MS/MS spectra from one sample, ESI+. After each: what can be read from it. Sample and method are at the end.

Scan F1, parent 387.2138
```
131.0673; 14
141.9628; 14
157.9371; 13
369.2043; 146 "C21H30NaO4+ (H2O lost)"
387.2144; 1000 "C21H32NaO5+ precursor"
```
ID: Composition C21H32NaO5+; not identified further. Retention time: 274 s.

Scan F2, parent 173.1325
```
90.9033; 33
91.0541; 27 "C7H7+ (C6H10 lost)"
119.0855; 43 "C9H11+ (C4H6 lost)"
122.0191; 113
131.0855; 384 "C10H11+ (C3H6 lost)"
131.9295; 27
133.9343; 29
145.1013; 190 "C11H13+ (C2H4 lost)"
149.9404; 66
150.0141; 134
158.1088; 126 "C12H14+•"
170.8294; 34
173.1326; 1000 "C13H17+ precursor"
```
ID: Composition C13H17+; not identified further. Retention time: 282 s.
Chance of each structure: 4,6,7-trimethyl-1,2,3,4-tetrahydronaphthalen-1-ol, Cc1cc2c(cc1C)C(O)CCC2C as [M+H-H2O]+: 10%; 2,2,4,7-tetramethyl-1,3-dihydroinden-1-ol, Cc1ccc(C)c2c1CC(C)(C)C2O as [M+H-H2O]+: 4%; 1,1,6-Trimethyl-1,2-dihydronaphthalene, Cc1ccc2c(c1)C=CCC2(C)C as [M+H]+: 3%; other: 83%

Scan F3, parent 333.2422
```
81.0703; 246 "C6H9+"
85.0652; 226 "C5H9O+"
93.0702; 279 "C7H9+"
95.0854; 695 "C7H11+"
105.0704; 200 "C8H9+"
107.0858; 500 "C8H11+"
109.1011; 433 "C8H13+"
119.0860; 282 "C9H11+"
121.1015; 322 "C9H13+"
133.1015; 290 "C10H13+"
135.1168; 395 "C10H15+"
137.0963; 92 "C9H13O+"
145.1016; 226 "C11H13+"
147.1168; 531 "C11H15+"
149.1328; 200 "C11H17+"
153.0913; 203 "C9H13O2+"
159.1172; 73 "C12H15+"
161.1328; 194 "C12H17+"
165.1282; 209 "C11H17O+"
171.1170; 86 "C13H15+"
173.1328; 195 "C13H17+"
175.1487; 90 "C13H19+"
177.1283; 118 "C12H17O+"
185.1339; 76
187.1484; 83 "C14H19+"
199.1484; 97 "C15H19+"
253.1949; 111 "C19H25+ (C2H8O3 lost)"
255.2101; 564 "C19H27+ (C2H6O3 lost)"
269.2265; 79 "C20H29+ (CH2O2 + H2O lost)"
273.2210; 606 "C19H29O+ (C2H4O2 lost)"
279.2120; 105
287.2369; 78 "C20H31O+ (CH2O2 lost)"
297.2202; 651 "C21H29O+ (2 H2O lost)"
315.2320; 1000 "C21H31O2+ (H2O lost)"
316.2364; 97
333.2419; 584 "C21H33O3+ precursor"
```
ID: Ion C21H33O3+, likely [M+H]+ of C21H32O3; structure open. Retention time: 286 s.
Chance of each structure for C21H32O3 [M+H]+: Alfaxalone, CC(=O)C1CCC2C3CCC4CC(O)CCC4(C)C3C(=O)CC12C: 24%; CC(=O)C1CCC2C3CCC4CCC(O)CC4(C)C3C(=O)CC12C: 6%; CC(=O)C1CCC2C3CCC4CCCC(O)C4(C)C3C(=O)CC12C: 5%; CC(=O)C1CCC2C3CCC4CC(O)C(=O)CC4(C)C3CCC12C: 5%; CC(=O)C1CCC2(C)C(CCC3C4CCC(=O)OC4(C)CCC32)C1 (in silico): 3%; other: 57%

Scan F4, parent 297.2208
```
81.0701; 48 "C6H9+"
85.0650; 135 "C5H9O+"
95.0853; 129 "C7H11+"
105.0699; 45 "C8H9+"
107.0853; 93 "C8H11+"
109.1012; 52 "C8H13+"
119.0858; 66 "C9H11+"
121.1015; 101 "C9H13+"
131.0851; 25 "C10H11+"
133.1012; 73 "C10H13+"
135.1169; 26 "C10H15+"
143.0854; 55 "C11H11+"
145.1012; 72 "C11H13+"
147.1167; 29 "C11H15+"
157.1014; 68 "C12H13+"
159.1173; 88 "C12H15+"
171.1169; 175 "C13H15+"
173.1326; 67 "C13H17+"
183.1165; 119 "C14H15+"
185.1324; 52 "C14H17+"
187.1480; 53 "C14H19+"
189.1277; 51 "C13H17O+"
197.1320; 90 "C15H17+"
209.1321; 54 "C16H17+ (C5H12O lost)"
213.1640; 26 "C16H21+ (C5H8O lost)"
223.1491; 87 "C17H19+ (C4H10O lost)"
227.1426; 81 "C16H19O+ (C5H10 lost)"
227.1782; 46
232.9282; 68
239.1804; 103 "C18H23+ (C3H6O lost)"
241.1585; 50 "C17H21O+ (C4H8 lost)"
250.9383; 60
253.1948; 130 "C19H25+ (C2H4O lost)"
255.2113; 49 "C19H27+ (C2H2O lost)"
279.2100; 160 "C21H27+ (H2O lost)"
297.2209; 1000 "C21H29O+ precursor"
```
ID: Composition C21H29O+; not identified further. Class: Steroids and steroid derivatives. Retention time: 287 s.

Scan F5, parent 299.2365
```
71.0855; 32 "C5H11+"
79.0544; 49 "C6H7+"
81.0697; 76 "C6H9+"
93.0699; 75 "C7H9+"
95.0853; 168 "C7H11+"
107.0857; 93 "C8H11+"
109.1012; 43 "C8H13+"
119.0858; 62 "C9H11+"
131.0849; 51 "C10H11+"
133.1013; 54 "C10H13+"
147.1168; 48 "C11H15+"
149.1316; 53 "C11H17+"
157.1017; 58 "C12H13+"
159.1165; 91 "C12H15+"
173.1324; 89 "C13H17+"
185.1328; 93 "C14H17+"
197.1320; 56 "C15H17+"
211.1484; 43 "C16H19+ (C5H12O lost)"
254.9164; 52
255.2104; 91 "C19H27+ (C2H4O lost)"
281.2259; 442 "C21H29+ (H2O lost)"
285.2115; 44
299.2369; 1000 "C21H31O+ precursor"
```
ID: Composition C21H31O+; not identified further. Class: Steroids and steroid derivatives. Retention time: 293 s.

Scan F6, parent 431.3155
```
69.8995; 61
81.0704; 82 "C6H9+"
93.0704; 65 "C7H9+"
95.0855; 270 "C7H11+"
97.0648; 55 "C6H9O+"
105.0702; 68 "C8H9+"
107.0855; 257 "C8H11+"
109.1012; 111 "C8H13+"
119.0854; 88 "C9H11+"
131.0861; 86 "C10H11+"
133.1010; 106 "C10H13+"
145.1014; 331 "C11H13+"
147.1168; 130 "C11H15+"
154.9601; 54
159.1173; 272 "C12H15+"
161.1324; 81 "C12H17+"
173.1329; 89 "C13H17+"
185.1316; 60 "C14H17+"
199.1473; 67 "C15H19+"
213.1631; 125 "C16H21+"
227.1808; 84
241.1964; 65
287.2440; 74
319.2295; 69
395.2939; 98 "C27H39O2+ (2 H2O lost)"
413.3051; 1000 "C27H41O3+ (H2O lost)"
```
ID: Composition C27H43O4+; not identified further. Class: Steroids and steroid derivatives. Retention time: 299 s.

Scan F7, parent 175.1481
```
81.0701; 125 "C6H9+ (C7H10 lost)"
91.0539; 73 "C7H7+ (C6H12 lost)"
95.0855; 51 "C7H11+ (C6H8 lost)"
97.0154; 55
105.0699; 232 "C8H9+ (C5H10 lost)"
119.0858; 541 "C9H11+ (C4H8 lost)"
133.1013; 393 "C10H13+ (C3H6 lost)"
147.1167; 226 "C11H15+ (C2H4 lost)"
151.9386; 203
153.0130; 54
175.1482; 1000 "C13H19+ precursor"
```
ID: Composition C13H19+; not identified further. Retention time: 301 s.

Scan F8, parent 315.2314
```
81.0700; 131 "C6H9+"
85.0649; 216 "C5H9O+"
93.0700; 104 "C7H9+"
95.0855; 276 "C7H11+"
105.0699; 97 "C8H9+"
107.0855; 198 "C8H11+"
109.1010; 142 "C8H13+"
119.0855; 183 "C9H11+"
121.1014; 96 "C9H13+"
123.0805; 37 "C8H11O+"
131.0858; 34 "C10H11+"
133.1012; 162 "C10H13+"
135.1168; 68 "C10H15+"
137.0959; 33 "C9H13O+"
145.1012; 132 "C11H13+"
147.1167; 227 "C11H15+"
149.1325; 90 "C11H17+"
153.0909; 37 "C9H13O2+"
157.1013; 34 "C12H13+"
159.1167; 151 "C12H15+"
161.1325; 144 "C12H17+"
171.1167; 104 "C13H15+"
173.1325; 174 "C13H17+"
175.1475; 143 "C13H19+"
185.1324; 92 "C14H17+"
187.1478; 144 "C14H19+"
197.1322; 61 "C15H17+"
227.1431; 37 "C16H19O+ (C5H12O lost)"
241.1588; 71 "C17H21O+ (C4H10O lost)"
245.1534; 32 "C16H21O2+ (C5H10 lost)"
253.1949; 86 "C19H25+ (C2H6O2 lost)"
255.2107; 260 "C19H27+ (C2H4O2 lost)"
259.1694; 66 "C17H23O2+ (C4H8 lost)"
273.2206; 95 "C19H29O+ (C2H2O lost)"
297.2208; 235 "C21H29O+ (H2O lost)"
315.2315; 1000 "C21H31O2+ precursor"
```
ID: Composition C21H31O2+; not identified further. Class: Steroids and steroid derivatives. Retention time: 301 s.

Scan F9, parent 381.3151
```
58.9428; 38
69.0702; 44 "C5H9+"
81.0702; 170 "C6H9+"
93.0701; 56 "C7H9+"
95.0856; 197 "C7H11+"
107.0857; 191 "C8H11+"
109.1011; 186 "C8H13+"
133.1009; 61 "C10H13+"
145.1012; 96 "C11H13+"
147.1166; 75 "C11H15+"
149.1319; 42 "C11H17+"
159.1172; 97 "C12H15+"
161.1325; 73 "C12H17+"
162.8891; 54
171.1178; 51 "C13H15+"
173.1322; 70 "C13H17+"
185.1329; 62 "C14H17+"
187.1479; 48 "C14H19+"
194.8088; 42
213.1639; 74 "C16H21+"
235.0966; 42
253.1956; 54 "C19H25+"
363.3048; 86 "C27H39+ (H2O lost)"
365.6967; 43
381.3155; 1000 "C27H41O+ precursor"
```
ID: Composition C27H41O+; not identified further. Class: Steroids and steroid derivatives. Retention time: 301 s.

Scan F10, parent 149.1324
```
55.0546; 29 "C4H7+ (C7H10 lost)"
58.9292; 17
67.0546; 27 "C5H7+ (C6H10 lost)"
69.0703; 68 "C5H9+ (C6H8 lost)"
72.0442; 19
79.0544; 154 "C6H7+ (C5H10 lost)"
81.0701; 280 "C6H9+ (C5H8 lost)"
91.0542; 43 "C7H7+ (C4H10 lost)"
93.0699; 600 "C7H9+ (C4H8 lost)"
95.0853; 36 "C7H11+ (C4H6 lost)"
103.0545; 19
105.0697; 28 "C8H9+ (C3H8 lost)"
107.0856; 476 "C8H11+ (C3H6 lost)"
121.0280; 31
121.1009; 225 "C9H13+ (C2H4 lost)"
149.1325; 1000 "C11H17+ precursor"
```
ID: Composition C11H17+; not identified further. Retention time: 318 s.

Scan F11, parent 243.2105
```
67.0545; 21 "C5H7+"
79.0543; 19 "C6H7+"
81.0551; 18
81.0700; 96 "C6H9+"
83.9127; 16
91.0541; 27 "C7H7+"
93.0700; 30 "C7H9+"
95.0856; 121 "C7H11+"
105.0699; 31 "C8H9+"
107.0853; 95 "C8H11+"
109.1009; 80 "C8H13+"
119.0855; 38 "C9H11+"
121.1010; 98 "C9H13+"
133.1010; 104 "C10H13+"
135.1166; 121 "C10H15+"
145.1015; 20 "C11H13+ (C7H14 lost)"
147.1166; 194 "C11H15+ (C7H12 lost)"
149.1328; 131 "C11H17+ (C7H10 lost)"
159.1172; 70 "C12H15+ (C6H12 lost)"
161.1324; 81 "C12H17+ (C6H10 lost)"
187.1487; 122 "C14H19+ (C4H8 lost)"
201.1633; 38 "C15H21+ (C3H6 lost)"
215.1803; 22 "C16H23+ (C2H4 lost)"
225.1631; 27
241.1630; 20
243.2105; 1000 "C18H27+ precursor"
```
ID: Composition C18H27+; not identified further. Retention time: 320 s.

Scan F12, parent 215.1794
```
81.0702; 48 "C6H9+"
83.0855; 30 "C6H11+"
90.0402; 21
93.0698; 35 "C7H9+"
95.0858; 28 "C7H11+"
105.0698; 102 "C8H9+"
107.0855; 100 "C8H11+"
119.0856; 123 "C9H11+ (C7H12 lost)"
121.1013; 50 "C9H13+ (C7H10 lost)"
131.0850; 30 "C10H11+ (C6H12 lost)"
133.1012; 106 "C10H13+ (C6H10 lost)"
133.9275; 27
135.1168; 27 "C10H15+ (C6H8 lost)"
145.1009; 92 "C11H13+ (C5H10 lost)"
151.9380; 91
157.0265; 22
159.1172; 172 "C12H15+ (C4H8 lost)"
173.1322; 87 "C13H17+ (C3H6 lost)"
174.9583; 20
187.1485; 29 "C14H19+ (C2H4 lost)"
215.1796; 1000 "C16H23+ precursor"
```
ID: Composition C16H23+; not identified further. Retention time: 320 s.

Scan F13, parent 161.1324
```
63.0883; 18
67.0547; 29 "C5H7+ (C7H10 lost)"
69.0702; 29 "C5H9+ (C7H8 lost)"
81.0701; 56 "C6H9+ (C6H8 lost)"
91.0541; 120 "C7H7+ (C5H10 lost)"
93.0698; 55 "C7H9+ (C5H8 lost)"
105.0700; 360 "C8H9+ (C4H8 lost)"
119.0854; 407 "C9H11+ (C3H6 lost)"
133.1010; 327 "C10H13+ (C2H4 lost)"
144.0444; 27
151.9612; 24
161.1325; 1000 "C12H17+ precursor"
```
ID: Composition C12H17+; not identified further. Retention time: 321 s.

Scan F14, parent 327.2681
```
81.0702; 94 "C6H9+"
90.0082; 40
93.0700; 40 "C7H9+"
95.0152; 35
95.0852; 64 "C7H11+"
105.0696; 62 "C8H9+"
107.0854; 151 "C8H11+"
109.1012; 46 "C8H13+"
119.0858; 38 "C9H11+"
133.1009; 67 "C10H13+"
143.1203; 38
145.1012; 83 "C11H13+"
147.1165; 165 "C11H15+"
149.1321; 57 "C11H17+"
161.1326; 234 "C12H17+"
175.1486; 53 "C13H19+"
199.1488; 81 "C15H19+"
201.1635; 285 "C15H21+"
215.1787; 410 "C16H23+"
226.2128; 45
227.1801; 71 "C17H23+"
309.2569; 553 "C23H33+ (H2O lost)"
327.2678; 1000 "C23H35O+ precursor"
```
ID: Composition C23H35O+; not identified further. Class: Steroids and steroid derivatives. Retention time: 324 s.
Chance of each structure: C=C1C=CCC23CCC4C(CCC5CC(O)CCC54C)C2CCC13 as [M+H]+: 18%; C#CC(C)C1CCC2C3CC=C4CC(O)CCC4(C)C3CCC12C as [M+H]+: 9%; CC1CC(O)CC2CCC3=C4CCC5CCCCC5C4=CCC3C12 as [M+H]+: 5%; C=C=CC(O)C1CCC2C3CCC4CC(O)CCC4(C)C3CCC12C as [M+H-H2O]+: 4%; other: 64%

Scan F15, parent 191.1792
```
51.0065; 12
55.0548; 34 "C4H7+"
57.0703; 16
69.0703; 139 "C5H9+"
81.0700; 84 "C6H9+"
83.0856; 110 "C6H11+"
93.0699; 139 "C7H9+ (C7H14 lost)"
95.0855; 472 "C7H11+ (C7H12 lost)"
97.1011; 40 "C7H13+ (C7H10 lost)"
107.0853; 239 "C8H11+ (C6H12 lost)"
109.1013; 194 "C8H13+ (C6H10 lost)"
121.1012; 519 "C9H13+ (C5H10 lost)"
122.1044; 23
123.1167; 28 "C9H15+ (C5H8 lost)"
133.0648; 21
135.1167; 448 "C10H15+ (C4H8 lost)"
136.1205; 15
146.0603; 139
149.1324; 128 "C11H17+ (C3H6 lost)"
155.0878; 16
173.1324; 17
191.1793; 1000 "C14H23+ precursor"
```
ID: Composition C14H23+; not identified further. Retention time: 336 s.

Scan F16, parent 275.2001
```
55.0548; 61 "C4H7+"
67.0545; 54 "C5H7+"
79.0545; 57 "C6H7+"
81.0700; 164 "C6H9+"
85.0649; 60 "C5H9O+"
91.0542; 52 "C7H7+"
93.0698; 135 "C7H9+"
95.0855; 245 "C7H11+"
99.0440; 60 "C5H7O2+"
101.0598; 64 "C5H9O2+"
105.0699; 154 "C8H9+"
107.0855; 209 "C8H11+"
109.1012; 184 "C8H13+"
119.0856; 199 "C9H11+"
121.1011; 186 "C9H13+"
133.1011; 260 "C10H13+"
135.1168; 196 "C10H15+"
145.1013; 95 "C11H13+"
147.1167; 301 "C11H15+"
149.0964; 62 "C10H13O+"
153.0912; 92 "C9H13O2+"
159.1168; 107 "C12H15+"
161.1325; 267 "C12H17+"
167.1066; 66 "C10H15O2+"
175.1129; 53
175.1480; 88 "C13H19+"
179.1062; 104 "C11H15O2+ (C7H12 lost)"
183.1163; 48
193.1225; 69 "C12H17O2+ (C6H10 lost)"
197.1331; 52 "C15H17+ (C3H10O2 lost)"
213.1638; 50 "C16H21+ (C2H6O2 lost)"
215.1792; 157 "C16H23+ (C2H4O2 lost)"
219.1379; 49 "C14H19O2+ (C4H8 lost)"
239.1792; 181 "C18H23+ (2 H2O lost)"
257.1898; 178 "C18H25O+ (H2O lost)"
275.2003; 1000 "C18H27O2+ precursor"
```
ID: Composition C18H27O2+; not identified further. Class: Fatty Acyls. Retention time: 344 s.

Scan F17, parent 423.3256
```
76.8890; 60
78.9529; 58
81.0702; 254 "C6H9+"
93.0704; 123 "C7H9+"
95.0855; 522 "C7H11+"
105.0698; 94 "C8H9+"
107.0859; 275 "C8H11+"
109.1015; 299 "C8H13+"
119.0859; 262 "C9H11+"
121.1016; 326 "C9H13+"
133.1014; 152 "C10H13+"
135.1175; 142 "C10H15+"
145.1014; 86 "C11H13+"
147.1170; 146 "C11H15+"
149.1329; 91 "C11H17+"
159.1173; 142 "C12H15+"
161.1329; 79 "C12H17+"
163.1495; 86
171.1158; 81 "C13H15+"
173.1333; 281 "C13H17+"
175.1483; 426 "C13H19+"
177.1641; 135 "C13H21+"
185.1326; 114 "C14H17+"
187.1487; 416 "C14H19+"
189.1640; 244 "C14H21+"
199.1476; 107 "C15H19+"
201.1645; 108 "C15H21+"
203.1800; 151 "C15H23+"
215.1796; 107 "C16H23+"
215.2139; 74
233.1539; 143 "C15H21O2+"
248.9270; 67
284.7467; 64
399.7629; 64
400.0551; 89
423.3258; 1000 "C29H43O2+ precursor"
```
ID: Composition C29H43O2+; not identified further. Retention time: 357 s.

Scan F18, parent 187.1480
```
55.0547; 26
88.0218; 106
131.0859; 44 "C10H11+ (C4H8 lost)"
145.1012; 724 "C11H13+ (C3H6 lost)"
159.1166; 165 "C12H15+ (C2H4 lost)"
172.1248; 52
187.1481; 1000 "C14H19+ precursor"
```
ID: Composition C14H19+; not identified further. Retention time: 366 s.

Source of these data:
Organism or sample type: Rattus
MS platform: Q Exactive
Preparation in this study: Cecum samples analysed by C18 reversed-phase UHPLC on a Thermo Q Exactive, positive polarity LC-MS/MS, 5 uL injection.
Material: cecum
Method: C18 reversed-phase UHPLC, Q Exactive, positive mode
Dataset: SEED - Rat Cecum
Accession: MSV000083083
